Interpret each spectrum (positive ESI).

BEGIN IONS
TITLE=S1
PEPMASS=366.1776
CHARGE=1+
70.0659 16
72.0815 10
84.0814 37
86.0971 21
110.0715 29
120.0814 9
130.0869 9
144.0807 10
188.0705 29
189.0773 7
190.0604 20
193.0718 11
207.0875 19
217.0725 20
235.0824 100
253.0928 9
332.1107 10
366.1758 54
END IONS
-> The ion is C16H24N5O5+. Estimated probability 0.95. Observed at 0.8 min.
Chance of each structure: CCC(C)C(NC(=O)C(Cc1cnc[nH]1)NC(=O)C(N)CC(=O)O)C(=O)O as [M+H-H2O]+: 0.05; C=C(NC=O)C(=O)NC(Cc1cnc[nH]1)C(=O)NC(CC(C)C)C(=O)O as [M+H]+ (in silico): 0.05; other: 0.90
Assigned peaks: 366.1758: C16H24N5O5+ (precursor); 253.0928: C10H13N4O4+; 235.0824: C10H11N4O3+; 217.0725: C10H9N4O2+; 207.0875: C9H11N4O2+; 193.0718: C8H9N4O2+; 189.0773: C9H9N4O+; 188.0705: C11H10NO2+; 144.0807: C10H10N+; 130.0869: C6H12NO2+; 120.0814: C8H10N+; 110.0715: C5H8N3+; 86.0971: C5H12N+; 84.0814: C5H10N+; 72.0815: C4H10N+; 70.0659: C4H8N+

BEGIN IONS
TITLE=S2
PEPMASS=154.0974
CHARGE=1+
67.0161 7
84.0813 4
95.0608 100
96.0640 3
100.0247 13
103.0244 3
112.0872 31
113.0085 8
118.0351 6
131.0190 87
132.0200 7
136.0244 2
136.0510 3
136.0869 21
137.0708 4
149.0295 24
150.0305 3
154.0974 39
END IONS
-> Level 2: N-Acetylhistamine | C7H11N3O | [M+H]+ | CC(=O)NCCc1c[nH]cn1. (Carboxylic acids and derivatives). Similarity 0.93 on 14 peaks. Observed at 0.3 min.
Assigned peaks: 154.0974: C7H12N3O+ (precursor); 137.0708: C7H9N2O+ (NH3 lost); 136.0869: C7H10N3+ (H2O lost); 112.0872: C5H10N3+ (C2H2O lost); 95.0608: C5H7N2+ (C2H5NO lost)

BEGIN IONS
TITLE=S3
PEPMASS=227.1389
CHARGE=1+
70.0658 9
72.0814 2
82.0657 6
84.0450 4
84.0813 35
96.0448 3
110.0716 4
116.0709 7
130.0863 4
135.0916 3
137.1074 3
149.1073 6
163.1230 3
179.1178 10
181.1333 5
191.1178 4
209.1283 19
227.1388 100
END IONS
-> The ion is C11H19N2O3+. Estimated probability 0.98. Observed at 0.4 min.
Assigned peaks: 227.1388: C11H19N2O3+ (precursor); 209.1283: C11H17N2O2+ (H2O lost); 191.1178: C11H15N2O+ (2 H2O lost); 181.1333: C10H17N2O+ (CH2O2 lost); 179.1178: C10H15N2O+ (CH4O2 lost); 163.1230: C10H15N2+ (CH2O2 + H2O lost); 149.1073: C9H13N2+ (C2H6O3 lost); 137.1074: C8H13N2+ (C3H6O3 lost); 135.0916: C8H11N2+ (C3H8O3 lost); 130.0863: C6H12NO2+ (C5H7NO lost); 116.0709: C5H10NO2+; 96.0448: C5H6NO+; 84.0813: C5H10N+; 84.0450: C4H6NO+; 82.0657: C5H8N+; 72.0814: C4H10N+; 70.0658: C4H8N+

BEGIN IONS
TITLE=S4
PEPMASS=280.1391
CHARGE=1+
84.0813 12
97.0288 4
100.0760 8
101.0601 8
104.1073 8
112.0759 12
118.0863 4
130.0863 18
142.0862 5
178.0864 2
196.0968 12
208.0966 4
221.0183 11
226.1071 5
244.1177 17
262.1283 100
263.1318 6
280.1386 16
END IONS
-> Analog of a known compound (CC(CO)NC(C=O)C(O)C(O)C(O)CO); mass difference +42.0106, +C2H2O. So [M+H]+ of C11H21NO7. Treat the relationship as a lead only. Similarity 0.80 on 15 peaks. Observed at 0.3 min.
Assigned peaks: 280.1386: C11H22NO7+ (precursor); 262.1283: C11H20NO6+ (H2O lost); 244.1177: C11H18NO5+ (2 H2O lost); 226.1071: C11H16NO4+ (3 H2O lost); 208.0966: C11H14NO3+ (H8O4 lost); 196.0968: C10H14NO3+ (CH8O4 lost); 142.0862: C7H12NO2+; 130.0863: C6H12NO2+; 118.0863: C5H12NO2+; 112.0759: C6H10NO+; 100.0760: C5H10NO+; 97.0288: C5H5O2+; 84.0813: C5H10N+

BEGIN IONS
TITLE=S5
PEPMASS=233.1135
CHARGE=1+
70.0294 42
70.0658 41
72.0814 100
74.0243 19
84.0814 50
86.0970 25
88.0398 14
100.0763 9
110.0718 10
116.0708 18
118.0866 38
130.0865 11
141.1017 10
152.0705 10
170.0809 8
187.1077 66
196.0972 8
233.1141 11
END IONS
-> Ion C9H17N2O5+, likely [M+H]+ of C9H16N2O5; structure open. Estimated probability 0.94. Observed at 0.4 min.
Chance of each structure for C9H16N2O5 [M+H]+: CC(C)C(NC(=O)CC(N)C(=O)O)C(=O)O: 0.46; Aspartyl-Valine, CC(C)C(NC(=O)C(N)CC(=O)O)C(=O)O: 0.17; other: 0.37
Assigned peaks: 233.1141: C9H17N2O5+ (precursor); 187.1077: C8H15N2O3+ (CH2O2 lost); 170.0809: C8H12NO3+ (CH5NO2 lost); 152.0705: C8H10NO2+ (CH7NO3 lost); 141.1017: C7H13N2O+ (C2H4O4 lost); 130.0865: C6H12NO2+; 118.0866: C5H12NO2+; 116.0708: C5H10NO2+; 100.0763: C5H10NO+; 88.0398: C3H6NO2+; 86.0970: C5H12N+; 84.0814: C5H10N+; 74.0243: C2H4NO2+; 72.0814: C4H10N+; 70.0658: C4H8N+; 70.0294: C3H4NO+

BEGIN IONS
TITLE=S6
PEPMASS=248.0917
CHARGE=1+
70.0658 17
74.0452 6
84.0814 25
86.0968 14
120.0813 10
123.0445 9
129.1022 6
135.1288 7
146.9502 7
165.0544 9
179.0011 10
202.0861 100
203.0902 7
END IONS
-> Ion C13H14NO4+, likely [M+H]+ of C13H13NO4; structure open. Estimated probability 0.81. Observed at 1.1 min.
Chance of each structure for C13H13NO4 [M+H]+: 2-(but-2-ynoylamino)-3-(4-hydroxyphenyl)propanoic acid, CC#CC(=O)NC(Cc1ccc(O)cc1)C(=O)O: 0.40; other: 0.60
Assigned peaks: 202.0861: C12H12NO2+ (CH2O2 lost); 165.0544: C9H9O3+ (C4H5NO lost); 123.0445: C7H7O2+; 120.0813: C8H10N+; 84.0814: C5H10N+; 70.0658: C4H8N+

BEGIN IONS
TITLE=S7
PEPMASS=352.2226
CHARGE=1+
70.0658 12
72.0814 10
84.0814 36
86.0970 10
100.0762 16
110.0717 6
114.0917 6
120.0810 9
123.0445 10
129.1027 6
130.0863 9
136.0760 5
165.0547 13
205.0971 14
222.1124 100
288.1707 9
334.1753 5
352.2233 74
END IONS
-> Ion C18H30N3O4+, likely [M+H]+ of C18H29N3O4; structure open. Likely class: Phenols. Estimated probability 0.95. Observed at 0.7 min.
Chance of each structure for C18H29N3O4 [M+H]+: CC(=O)NCCCCNCCCNC(=O)CCc1ccc(O)c(O)c1 (in silico): 0.15; CC(=O)NCCCNCCCCNC(=O)CCc1ccc(O)c(O)c1 (in silico): 0.06; other: 0.79
Assigned peaks: 352.2233: C18H30N3O4+ (precursor); 288.1707: C16H22N3O2+ (C2H8O2 lost); 222.1124: C12H16NO3+; 205.0971: C11H13N2O2+; 165.0547: C9H9O3+; 136.0760: C8H10NO+; 130.0863: C6H12NO2+; 129.1027: C6H13N2O+; 123.0445: C7H7O2+; 120.0810: C8H10N+; 114.0917: C6H12NO+; 110.0717: C5H8N3+; 100.0762: C5H10NO+; 86.0970: C5H12N+; 84.0814: C5H10N+; 72.0814: C4H10N+; 70.0658: C4H8N+

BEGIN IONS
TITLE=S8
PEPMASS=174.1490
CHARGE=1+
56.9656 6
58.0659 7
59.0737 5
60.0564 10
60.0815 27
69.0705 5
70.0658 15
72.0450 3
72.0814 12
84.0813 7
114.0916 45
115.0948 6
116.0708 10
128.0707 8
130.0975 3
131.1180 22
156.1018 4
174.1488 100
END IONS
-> The ion is C9H20NO2+. Estimated probability 0.99. Observed at 0.4 min.
Assigned peaks: 174.1488: C9H20NO2+ (precursor); 116.0708: C5H10NO2+ (C4H10 lost); 114.0916: C6H12NO+ (C3H8O lost); 84.0813: C5H10N+ (C4H10O2 lost); 72.0814: C4H10N+; 72.0450: C3H6NO+; 70.0658: C4H8N+; 69.0705: C5H9+; 60.0815: C3H10N+; 58.0659: C3H8N+

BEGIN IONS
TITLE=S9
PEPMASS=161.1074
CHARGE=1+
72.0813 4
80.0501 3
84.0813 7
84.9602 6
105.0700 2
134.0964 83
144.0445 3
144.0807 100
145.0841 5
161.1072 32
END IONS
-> The ion is C10H13N2+. Estimated probability 1.00. Observed at 1.1 min.
Assigned peaks: 161.1072: C10H13N2+ (precursor); 144.0807: C10H10N+ (NH3 lost); 134.0964: C9H12N+ (HCN lost); 84.0813: C5H10N+ (C5H3N lost); 72.0813: C4H10N+ (C6H3N lost)

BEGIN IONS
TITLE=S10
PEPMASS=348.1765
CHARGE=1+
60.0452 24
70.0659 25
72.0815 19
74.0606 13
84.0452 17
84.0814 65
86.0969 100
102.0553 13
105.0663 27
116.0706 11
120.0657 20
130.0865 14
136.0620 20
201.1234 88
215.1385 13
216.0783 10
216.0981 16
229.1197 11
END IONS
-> Ion C14H26N3O7+, likely [M+H]+ of C14H25N3O7; structure open. Estimated probability 0.97. Observed at 0.7 min.
Assigned peaks: 229.1197: C10H17N2O4+; 216.0981: C8H14N3O4+; 215.1385: C10H19N2O3+; 201.1234: C9H17N2O3+; 130.0865: C6H12NO2+; 120.0657: C4H10NO3+; 116.0706: C5H10NO2+; 105.0663: C3H9N2O2+; 102.0553: C4H8NO2+; 86.0969: C5H12N+; 84.0814: C5H10N+; 84.0452: C4H6NO+; 74.0606: C3H8NO+; 72.0815: C4H10N+; 70.0659: C4H8N+; 60.0452: C2H6NO+

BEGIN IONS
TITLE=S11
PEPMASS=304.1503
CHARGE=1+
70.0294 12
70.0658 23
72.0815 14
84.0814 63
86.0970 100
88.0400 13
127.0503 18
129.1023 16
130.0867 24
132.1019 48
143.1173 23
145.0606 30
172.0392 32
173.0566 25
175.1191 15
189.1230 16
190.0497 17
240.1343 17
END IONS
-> Ion C12H22N3O6+, likely [M+H]+ of C12H21N3O6; structure open. Estimated probability 0.96. Observed at 0.7 min.
Assigned peaks: 240.1343: C11H18N3O3+ (CH2O2 + H2O lost); 190.0497: C10H8NO3+; 189.1230: C8H17N2O3+; 173.0566: C6H9N2O4+; 172.0392: C10H6NO2+; 145.0606: C5H9N2O3+; 143.1173: C7H15N2O+; 132.1019: C6H14NO2+; 130.0867: C6H12NO2+; 129.1023: C6H13N2O+; 127.0503: C5H7N2O2+; 88.0400: C3H6NO2+; 86.0970: C5H12N+; 84.0814: C5H10N+; 72.0815: C4H10N+; 70.0658: C4H8N+; 70.0294: C3H4NO+

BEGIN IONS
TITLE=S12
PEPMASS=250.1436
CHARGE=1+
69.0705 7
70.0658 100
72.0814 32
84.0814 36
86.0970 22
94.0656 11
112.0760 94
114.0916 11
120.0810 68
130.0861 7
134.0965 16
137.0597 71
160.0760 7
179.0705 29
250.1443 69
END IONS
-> The ion is C14H20NO3+. Estimated probability 0.99. Observed at 0.8 min.
Assigned peaks: 250.1443: C14H20NO3+ (precursor); 179.0705: C10H11O3+ (C4H9N lost); 160.0760: C10H10NO+ (C4H10O2 lost); 137.0597: C8H9O2+; 134.0965: C9H12N+; 130.0861: C6H12NO2+; 120.0810: C8H10N+; 114.0916: C6H12NO+; 112.0760: C6H10NO+; 94.0656: C6H8N+; 86.0970: C5H12N+; 84.0814: C5H10N+; 72.0814: C4H10N+; 70.0658: C4H8N+; 69.0705: C5H9+

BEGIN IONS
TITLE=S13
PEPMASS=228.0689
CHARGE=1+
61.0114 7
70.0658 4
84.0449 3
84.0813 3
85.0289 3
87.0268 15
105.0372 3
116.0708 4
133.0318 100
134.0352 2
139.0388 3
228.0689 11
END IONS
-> Best ion formula, uncertain: C10H14NO3S+. Estimated probability 0.70. Observed at 0.6 min.
Chance of each structure for C10H14NO3S [M]+: CSCCC(C(=O)O)[n+]1cccc(O)c1 (in silico): 0.17; other: 0.83
Assigned peaks: 228.0689: C10H14NO3S+ (precursor); 133.0318: C5H9O2S+ (C5H5NO lost); 116.0708: C5H10NO2+; 87.0268: C4H7S+; 61.0114: C2H5S+

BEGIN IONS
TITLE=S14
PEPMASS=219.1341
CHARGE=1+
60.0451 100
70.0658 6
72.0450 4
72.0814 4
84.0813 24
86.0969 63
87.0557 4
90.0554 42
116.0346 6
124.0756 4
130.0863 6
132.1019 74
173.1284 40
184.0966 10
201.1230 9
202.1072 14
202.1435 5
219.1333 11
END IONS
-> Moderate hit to Serylleucine, CC(C)CC(NC(=O)C(N)CO)C(=O)O; C9H18N2O4 as [M+H]+. The formula is firmer than the structure. Alternative with the same formula: Ser-Ile (CCC(C)C(NC(=O)C(N)CO)C(=O)O). (Organic acids and derivatives > Carboxylic acids and derivatives). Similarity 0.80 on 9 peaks. Observed at 0.5 min.
Assigned peaks: 219.1333: C9H19N2O4+ (precursor); 202.1072: C9H16NO4+ (NH3 lost); 201.1230: C9H17N2O3+ (H2O lost); 184.0966: C9H14NO3+ (H2O + NH3 lost); 173.1284: C8H17N2O2+ (CH2O2 lost); 132.1019: C6H14NO2+ (C3H5NO2 lost); 90.0554: C3H8NO2+; 87.0557: C3H7N2O+; 86.0969: C5H12N+; 72.0814: C4H10N+; 70.0658: C4H8N+; 60.0451: C2H6NO+

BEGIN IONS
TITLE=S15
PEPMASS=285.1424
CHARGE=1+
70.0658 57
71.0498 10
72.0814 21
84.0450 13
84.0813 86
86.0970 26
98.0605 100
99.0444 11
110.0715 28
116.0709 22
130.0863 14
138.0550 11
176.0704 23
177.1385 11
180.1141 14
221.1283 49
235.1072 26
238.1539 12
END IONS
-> The ion is C13H21N2O5+. Likely class: Carboxylic acids and derivatives. Estimated probability 0.97. Observed at 0.5 min.
Assigned peaks: 235.1072: C12H15N2O3+ (CH6O2 lost); 221.1283: C12H17N2O2+ (CH2O2 + H2O lost); 180.1141: C11H16O2+•; 177.1385: C11H17N2+; 176.0704: C10H10NO2+; 138.0550: C7H8NO2+; 130.0863: C6H12NO2+; 116.0709: C5H10NO2+; 99.0444: C5H7O2+; 98.0605: C5H8NO+; 86.0970: C5H12N+; 84.0813: C5H10N+; 84.0450: C4H6NO+; 72.0814: C4H10N+; 71.0498: C4H7O+; 70.0658: C4H8N+

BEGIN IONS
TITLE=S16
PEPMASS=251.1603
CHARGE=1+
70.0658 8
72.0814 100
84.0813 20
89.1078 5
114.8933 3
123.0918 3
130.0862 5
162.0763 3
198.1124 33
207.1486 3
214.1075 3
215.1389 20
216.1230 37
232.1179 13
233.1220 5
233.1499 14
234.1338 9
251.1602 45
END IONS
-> Ion C10H23N2O5+, likely [M+H]+ of C10H22N2O5; structure open. Likely class: Organooxygen compounds. Estimated probability 0.97. Observed at 0.3 min.
Chance of each structure for C10H22N2O5 [M+H]+: NCCCCNCC(=O)C(O)C(O)C(O)CO (in silico): 0.05; NCCCCNC1C(O)OC(CO)C(O)C1O (in silico): 0.04; NCCCCNCC1(O)OC(CO)C(O)C1O (in silico): 0.04; NCCCCNC(C=O)C(O)C(O)C(O)CO (in silico): 0.03; other: 0.84
Assigned peaks: 251.1602: C10H23N2O5+ (precursor); 234.1338: C10H20NO5+ (NH3 lost); 233.1499: C10H21N2O4+ (H2O lost); 216.1230: C10H18NO4+ (H2O + NH3 lost); 215.1389: C10H19N2O3+ (2 H2O lost); 198.1124: C10H16NO3+ (2 H2O + NH3 lost); 130.0862: C6H12NO2+; 89.1078: C4H13N2+; 84.0813: C5H10N+; 72.0814: C4H10N+; 70.0658: C4H8N+

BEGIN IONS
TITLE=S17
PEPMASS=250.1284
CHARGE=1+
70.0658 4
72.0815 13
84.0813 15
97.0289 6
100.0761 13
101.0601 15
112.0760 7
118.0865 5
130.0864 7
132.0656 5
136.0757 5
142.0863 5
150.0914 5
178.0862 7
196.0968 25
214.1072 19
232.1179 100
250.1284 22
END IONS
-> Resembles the [M+H]+ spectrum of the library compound (CC(CO)NC(C=O)C(O)C(O)C(O)CO, m/z 238.1285); the precursor differs by +C. Formula C10H19NO6, [M+H]+. Treat the relationship as a lead only. Observed at 0.4 min.
Assigned peaks: 250.1284: C10H20NO6+ (precursor); 232.1179: C10H18NO5+ (H2O lost); 214.1072: C10H16NO4+ (2 H2O lost); 196.0968: C10H14NO3+ (3 H2O lost); 178.0862: C10H12NO2+ (H8O4 lost); 150.0914: C9H12NO+; 142.0863: C7H12NO2+; 136.0757: C8H10NO+; 130.0864: C6H12NO2+; 118.0865: C5H12NO2+; 112.0760: C6H10NO+; 100.0761: C5H10NO+; 97.0289: C5H5O2+; 84.0813: C5H10N+; 70.0658: C4H8N+

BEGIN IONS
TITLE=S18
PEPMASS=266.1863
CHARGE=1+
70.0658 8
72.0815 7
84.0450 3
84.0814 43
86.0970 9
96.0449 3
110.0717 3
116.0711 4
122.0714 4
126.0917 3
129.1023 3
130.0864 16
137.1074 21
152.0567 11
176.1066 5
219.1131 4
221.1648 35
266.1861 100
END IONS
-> Best ion formula, uncertain: C14H24N3O2+. Estimated probability 0.54. Observed at 0.4 min.
Assigned peaks: 266.1861: C14H24N3O2+ (precursor); 221.1648: C13H21N2O+ (CH3NO lost); 176.1066: C11H14NO+ (C3H10N2O lost); 137.1074: C8H13N2+; 130.0864: C6H12NO2+; 129.1023: C6H13N2O+; 126.0917: C7H12NO+; 122.0714: C6H8N3+; 116.0711: C5H10NO2+; 110.0717: C5H8N3+; 96.0449: C5H6NO+; 86.0970: C5H12N+; 84.0814: C5H10N+; 84.0450: C4H6NO+; 72.0815: C4H10N+; 70.0658: C4H8N+

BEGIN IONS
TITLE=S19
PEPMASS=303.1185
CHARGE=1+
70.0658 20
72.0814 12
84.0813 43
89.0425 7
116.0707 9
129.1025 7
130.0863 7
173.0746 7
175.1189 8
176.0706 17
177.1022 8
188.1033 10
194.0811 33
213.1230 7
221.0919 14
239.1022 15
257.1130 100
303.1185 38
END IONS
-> Ion C12H19N2O7+, likely [M+H]+ of C12H18N2O7; structure open. Likely class: Carboxylic acids and derivatives. Estimated probability 0.85. Observed at 0.3 min.
Assigned peaks: 303.1185: C12H19N2O7+ (precursor); 257.1130: C11H17N2O5+ (CH2O2 lost); 239.1022: C11H15N2O4+ (CH2O2 + H2O lost); 221.0919: C11H13N2O3+ (CH6O4 lost); 213.1230: C10H17N2O3+ (C2H2O4 lost); 194.0811: C10H12NO3+; 177.1022: C10H13N2O+; 176.0706: C10H10NO2+; 130.0863: C6H12NO2+; 129.1025: C6H13N2O+; 116.0707: C5H10NO2+; 84.0813: C5H10N+; 72.0814: C4H10N+; 70.0658: C4H8N+

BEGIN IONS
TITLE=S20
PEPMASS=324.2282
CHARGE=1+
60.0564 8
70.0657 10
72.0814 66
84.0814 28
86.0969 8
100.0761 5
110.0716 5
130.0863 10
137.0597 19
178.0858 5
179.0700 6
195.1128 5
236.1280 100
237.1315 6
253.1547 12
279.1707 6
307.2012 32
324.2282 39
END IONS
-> Ion C17H30N3O3+, likely [M+H]+ of C17H29N3O3; structure open. Likely class: Phenols. Estimated probability 0.96. Observed at 0.4 min.
Chance of each structure for C17H29N3O3 [M+H]+: COc1cc(CCC(=O)NCCCNCCCCN)ccc1O (in silico): 0.19; COc1cc(CCC(=O)NCCCCNCCCN)ccc1O (in silico): 0.03; other: 0.78
Assigned peaks: 324.2282: C17H30N3O3+ (precursor); 307.2012: C17H27N2O3+ (NH3 lost); 279.1707: C15H23N2O3+ (C2H7N lost); 253.1547: C13H21N2O3+ (C4H9N lost); 236.1280: C13H18NO3+ (C4H12N2 lost); 195.1128: C10H15N2O2+; 179.0700: C10H11O3+; 178.0858: C10H12NO2+; 137.0597: C8H9O2+; 130.0863: C6H12NO2+; 110.0716: C5H8N3+; 100.0761: C5H10NO+; 86.0969: C5H12N+; 84.0814: C5H10N+; 72.0814: C4H10N+; 70.0657: C4H8N+

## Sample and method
Sample origin: Rattus norvegicus
MS platform: Q Exactive
Sample metadata: time: time point 1; strain: Sprague Dawley; extract: methanol-water methanol-water (1:1); treatment: control diet; method: C18 reverse phase, positive mode, Q Exactive; material: feces; latitude and longitude as deposited: 42.06 N, 87.67 W
Data set: ONR Primary - Stool and Plasma
Tags: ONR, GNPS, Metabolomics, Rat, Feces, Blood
